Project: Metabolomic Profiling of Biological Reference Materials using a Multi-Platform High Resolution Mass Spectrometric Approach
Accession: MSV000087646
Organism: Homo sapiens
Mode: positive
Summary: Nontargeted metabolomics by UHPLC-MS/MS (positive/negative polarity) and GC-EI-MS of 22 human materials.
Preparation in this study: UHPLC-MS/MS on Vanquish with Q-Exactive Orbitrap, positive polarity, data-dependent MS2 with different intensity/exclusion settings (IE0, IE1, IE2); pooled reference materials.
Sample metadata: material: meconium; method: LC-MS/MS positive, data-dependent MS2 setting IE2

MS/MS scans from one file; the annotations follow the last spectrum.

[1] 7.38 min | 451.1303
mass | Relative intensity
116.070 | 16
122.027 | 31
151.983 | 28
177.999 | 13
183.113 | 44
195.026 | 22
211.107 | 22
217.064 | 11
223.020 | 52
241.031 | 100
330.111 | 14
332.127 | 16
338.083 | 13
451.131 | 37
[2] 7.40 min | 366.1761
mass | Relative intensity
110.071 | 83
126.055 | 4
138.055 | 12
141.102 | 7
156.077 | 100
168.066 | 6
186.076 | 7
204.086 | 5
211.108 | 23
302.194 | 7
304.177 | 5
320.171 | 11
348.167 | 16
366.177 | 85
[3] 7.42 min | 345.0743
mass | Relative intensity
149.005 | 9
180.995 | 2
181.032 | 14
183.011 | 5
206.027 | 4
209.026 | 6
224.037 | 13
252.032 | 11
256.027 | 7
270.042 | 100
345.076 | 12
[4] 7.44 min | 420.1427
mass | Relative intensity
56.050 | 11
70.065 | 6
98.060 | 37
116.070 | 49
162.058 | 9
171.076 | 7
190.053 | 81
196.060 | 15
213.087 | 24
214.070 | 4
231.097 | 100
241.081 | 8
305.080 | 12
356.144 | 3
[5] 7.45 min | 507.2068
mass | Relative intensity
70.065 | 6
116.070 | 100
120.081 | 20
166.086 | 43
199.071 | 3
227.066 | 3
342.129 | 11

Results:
1 (451.1303): Likely formula C16H26N4O7S2 ([M+H]+, ion C16H27N4O7S2+). Confidence 0.95.
Candidates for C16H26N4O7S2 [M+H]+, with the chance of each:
  CC(C)C(NC(=O)C1CCC(=O)N1)C(=O)NC(CSSCC(N)C(=O)O)C(=O)O (in silico) (0.17)
  something else (0.83)
Annotated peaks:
  116.070: C5H10NO2+
  122.027: C3H8NO2S+
  183.113: C9H15N2O2+
  211.107: C10H15N2O3+
  330.111: C13H20N3O5S+ (C3H7NO2S lost)
  332.127: C13H22N3O5S+ (C3H5NO2S lost)
  338.083: C11H20N3O5S2+ (C5H7NO2 lost)
  451.131: precursor
2 (366.1761): Likely formula C16H23N5O5 ([M+H]+, ion C16H24N5O5+). Confidence 0.93.
Annotated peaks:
  110.071: C5H8N3+
  126.055: C6H8NO2+
  138.055: C7H8NO2+
  141.102: C7H13N2O+
  156.077: C6H10N3O2+
  168.066: C8H10NO3+ (C8H14N4O2 lost)
  186.076: C8H12NO4+ (C8H12N4O lost)
  204.086: C8H14NO5+ (C8H10N4 lost)
  211.108: C10H15N2O3+ (C6H9N3O2 lost)
  304.177: C15H22N5O2+ (CH2O3 lost)
  320.171: C15H22N5O3+ (CH2O2 lost)
  348.167: C16H22N5O4+ (H2O lost)
  366.177: precursor
3 (345.0743): Likely formula C13H16N2O7S ([M+H]+, ion C13H17N2O7S+). Confidence 0.82.
Annotated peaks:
  149.005: C8H5OS+ (C5H12N2O6 lost)
  181.032: C9H9O2S+ (C4H8N2O5 lost)
  183.011: C8H7O3S+ (C5H10N2O4 lost)
  206.027: C10H8NO2S+ (C3H9NO5 lost)
  209.026: C10H9O3S+ (C3H8N2O4 lost)
  224.037: C10H10NO3S+ (C3H7NO4 lost)
  252.032: C11H10NO4S+ (C2H7NO3 lost)
  256.027: C10H10NO5S+ (C3H7NO2 lost)
  270.042: C11H12NO5S+ (C2H5NO2 lost)
  345.076: precursor
4 (420.1427): Likely formula C16H25N3O8S ([M+H]+, ion C16H26N3O8S+). Class: Polypeptides. Confidence 0.99.
Candidates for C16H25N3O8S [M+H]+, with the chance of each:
  CC(=O)NC(CCS(C)=O)C(=O)NC(CC(=O)O)C(=O)N1CCCC1C(=O)O (in silico) (0.19)
  something else (0.81)
Annotated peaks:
  56.050: C3H6N+
  70.065: C4H8N+
  98.060: C5H8NO+
  116.070: C5H10NO2+
  162.058: C6H12NO2S+
  171.076: C7H11N2O3+
  190.053: C7H12NO3S+
  196.060: C9H10NO4+
  213.087: C9H13N2O4+
  231.097: C9H15N2O5+ (C7H11NO3S lost)
  241.081: C10H13N2O5+ (C6H13NO3S lost)
  305.080: C11H17N2O6S+ (C5H9NO2 lost)
5 (507.2068): Likely formula C23H30N4O9 ([M+H]+, ion C23H31N4O9+).
Candidates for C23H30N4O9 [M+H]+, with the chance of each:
  NC(CCC(=O)O)C(=O)NC(CC(=O)O)C(=O)NC(Cc1ccccc1)C(=O)N1CCCC1C(=O)O (in silico) (0.20)
  something else (0.80)
Annotated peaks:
  70.065: C4H8N+
  116.070: C5H10NO2+
  120.081: C8H10N+
  166.086: C9H12NO2+
  342.129: C14H20N3O7+ (C9H11NO2 lost)
